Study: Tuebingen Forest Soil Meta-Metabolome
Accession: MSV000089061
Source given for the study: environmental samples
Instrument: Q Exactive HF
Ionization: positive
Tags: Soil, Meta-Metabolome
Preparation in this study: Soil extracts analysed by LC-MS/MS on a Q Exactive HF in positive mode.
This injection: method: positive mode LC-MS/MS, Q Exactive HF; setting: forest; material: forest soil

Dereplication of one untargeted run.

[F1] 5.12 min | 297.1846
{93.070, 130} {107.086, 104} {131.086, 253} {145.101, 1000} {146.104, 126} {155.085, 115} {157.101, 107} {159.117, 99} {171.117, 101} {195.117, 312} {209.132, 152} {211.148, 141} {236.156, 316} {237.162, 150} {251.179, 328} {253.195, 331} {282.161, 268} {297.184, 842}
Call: The ion is C20H25O2+.
Annotated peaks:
- 93.070 C7H9+
- 107.086 C8H11+
- 155.085 C12H11+
- 157.101 C12H13+
- 171.117 C13H15+
- 195.117 C15H15+
- 209.132 C16H17+
- 211.148 C16H19+
- 236.156 C18H20+•
- 251.179 C19H23+
- 253.195 C19H25+
- 282.161 C19H22O2+•
- 297.184 C20H25O2+ (precursor)

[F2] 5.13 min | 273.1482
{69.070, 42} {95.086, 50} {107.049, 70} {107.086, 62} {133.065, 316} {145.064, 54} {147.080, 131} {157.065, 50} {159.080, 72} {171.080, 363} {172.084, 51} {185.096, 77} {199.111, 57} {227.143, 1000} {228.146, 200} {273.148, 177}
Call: The ion is C17H21O3+.
Annotated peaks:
- 69.070 C5H9+
- 95.086 C7H11+
- 107.049 C7H7O+
- 107.086 C8H11+
- 133.065 C9H9O+
- 145.064 C10H9O+
- 147.080 C10H11O+
- 157.065 C11H9O+
- 159.080 C11H11O+
- 171.080 C12H11O+
- 185.096 C13H13O+
- 199.111 C14H15O+
- 227.143 C16H19O+
- 273.148 C17H21O3+ (precursor)

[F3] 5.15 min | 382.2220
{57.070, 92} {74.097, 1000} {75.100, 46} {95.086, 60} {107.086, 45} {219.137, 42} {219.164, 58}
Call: The ion is C20H32NO6+.
Annotated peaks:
- 57.070 C4H9+
- 74.097 C4H12N+
- 95.086 C7H11+
- 107.086 C8H11+
- 219.137 C14H19O2+
